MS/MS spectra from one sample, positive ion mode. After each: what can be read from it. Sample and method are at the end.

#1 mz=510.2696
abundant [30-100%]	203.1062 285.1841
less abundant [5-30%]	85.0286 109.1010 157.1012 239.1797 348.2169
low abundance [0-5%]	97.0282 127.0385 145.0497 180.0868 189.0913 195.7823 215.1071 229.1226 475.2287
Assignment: Ion C26H40NO9+, likely [M+NH4]+ of C26H36O9; structure open. Class: Prenol lipids. Confidence 0.99. Eluted at 3.8 min.
Structure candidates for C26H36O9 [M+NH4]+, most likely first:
CC(C(=O)O)c1ccc2c(c1)CCC1C(C)(C(=O)OC3OC(CO)C(O)C(O)C3O)CCCC21C (in silico), p=19%
something else, p=81%
Peaks:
m/z 348.2169 C20H30NO4+
m/z 285.1841 C19H25O2+
m/z 239.1797 C18H23+
m/z 203.1062 C13H15O2+
m/z 157.1012 C12H13+
m/z 109.1010 C8H13+
m/z 85.0286 C4H5O2+

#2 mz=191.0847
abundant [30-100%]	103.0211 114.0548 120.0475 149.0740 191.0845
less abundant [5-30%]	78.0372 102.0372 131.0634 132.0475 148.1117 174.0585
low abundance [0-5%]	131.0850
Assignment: Ion C7H15N2O2S+, likely [M+H]+ of C7H14N2O2S; structure open. Class: Carboxylic acids and derivatives. Confidence 0.90. Eluted at 2.0 min.
Structure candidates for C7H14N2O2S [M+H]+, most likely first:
S-[2-(3-aminopropanoylamino)ethyl] ethanethioate, CC(=O)SCCNC(=O)CCN, p=38%
CC(=O)NCCC(=O)SCCN (in silico), p=4%
something else, p=58%
Peaks:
m/z 191.0845 C7H15N2O2S+ (precursor)
m/z 174.0585 C7H12NO2S+
m/z 149.0740 C5H13N2OS+
m/z 132.0475 C5H10NOS+
m/z 131.0634 C5H11N2S+
m/z 120.0475 C4H10NOS+
m/z 114.0548 C5H8NO2+
m/z 103.0211 C4H7OS+
m/z 102.0372 C4H8NS+
m/z 78.0372 C2H8NS+

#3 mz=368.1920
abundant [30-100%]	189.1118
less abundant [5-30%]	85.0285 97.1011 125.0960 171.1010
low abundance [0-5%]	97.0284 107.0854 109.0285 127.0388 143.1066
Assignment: Ion C15H30NO9+, likely [M+NH4]+ of C15H26O9; structure open. Confidence 0.99. Eluted at 2.3 min.
Structure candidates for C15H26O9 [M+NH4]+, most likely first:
AzAG, O=C(O)CCCCCCCC(=O)OC1OC(CO)C(O)C(O)C1O, p=18%
something else, p=82%
Peaks:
m/z 189.1118 C9H17O4+
m/z 171.1010 C9H15O3+
m/z 125.0960 C8H13O+
m/z 97.1011 C7H13+
m/z 85.0285 C4H5O2+

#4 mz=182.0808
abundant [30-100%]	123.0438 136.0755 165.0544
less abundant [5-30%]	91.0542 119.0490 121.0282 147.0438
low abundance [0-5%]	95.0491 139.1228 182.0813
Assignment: [M+H]+ of Tyrosine (C9H11NO3); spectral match. NC(Cc1ccc(O)cc1)C(=O)O. Belongs to Organic acids and derivatives > Carboxylic acids and derivatives. Eluted at 0.5 min.
Peaks:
m/z 182.0813 C9H12NO3+ (precursor)
m/z 165.0544 C9H9O3+
m/z 147.0438 C9H7O2+
m/z 136.0755 C8H10NO+
m/z 123.0438 C7H7O2+
m/z 119.0490 C8H7O+
m/z 95.0491 C6H7O+
m/z 91.0542 C7H7+

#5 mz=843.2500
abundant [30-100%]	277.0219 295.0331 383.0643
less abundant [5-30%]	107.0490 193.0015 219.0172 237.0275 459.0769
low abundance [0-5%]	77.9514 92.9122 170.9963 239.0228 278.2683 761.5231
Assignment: Not annotated. Eluted at 1.6 min.

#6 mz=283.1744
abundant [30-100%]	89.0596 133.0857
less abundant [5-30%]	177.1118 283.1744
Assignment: Neutral formula C12H26O7 ([M+H]+); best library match Hexaethylene glycol, SMILES C(COCCOCCO)OCCOCCOCCO. Belongs to Organooxygen compounds. Eluted at 1.5 min.
Peaks:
m/z 283.1744 C12H27O7+ (precursor)
m/z 177.1118 C8H17O4+ from *CCOCCOCCOCCO
m/z 133.0857 C6H13O3+ from *CCOCCOCCO
m/z 89.0596 C4H9O2+ from *CCOCCO

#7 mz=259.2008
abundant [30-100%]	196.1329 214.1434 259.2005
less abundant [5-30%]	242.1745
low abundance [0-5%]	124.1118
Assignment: Ion formula C13H27N2O3+; adduct and structure open. Confidence 0.99. Eluted at 1.9 min.
Peaks:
m/z 259.2005 C13H27N2O3+ (precursor)
m/z 242.1745 C13H24NO3+
m/z 214.1434 C11H20NO3+
m/z 196.1329 C11H18NO2+

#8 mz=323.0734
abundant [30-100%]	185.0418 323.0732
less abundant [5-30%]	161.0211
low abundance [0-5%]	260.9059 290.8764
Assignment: Ion formula C13H16NaO8+; adduct and structure open. Confidence 0.91. Eluted at 0.9 min.
Structure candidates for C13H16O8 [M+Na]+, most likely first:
Benzoic acid + 1O, O-Hex, O=C(O)c1ccccc1OC1OC(CO)C(O)C(O)C1O, p=28%
1-(4-Hydroxybenzoyl)glucose, O=C(OC1OC(CO)C(O)C(O)C1O)c1ccc(O)cc1, p=13%
O=C(O)c1cccc(OC2OC(CO)C(O)C(O)C2O)c1, p=9%
glucosyl salicylate, O=C(OC1OC(CO)C(O)C(O)C1O)c1ccccc1O, p=6%
something else, p=44%
Peaks:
m/z 323.0732 C13H16NaO8+ (precursor)
m/z 185.0418 C6H10NaO5+
m/z 161.0211 C7H6NaO3+

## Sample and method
Organism or sample type: Cucumis melo and Bacillus subtilis
Instrument: Q Exactive
Preparation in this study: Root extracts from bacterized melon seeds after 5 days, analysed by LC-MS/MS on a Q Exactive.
Setting: root position: extremo
Time: 5 days
Material: seed root
Genotype: bslA knockout
Title: Bacterized roots 3
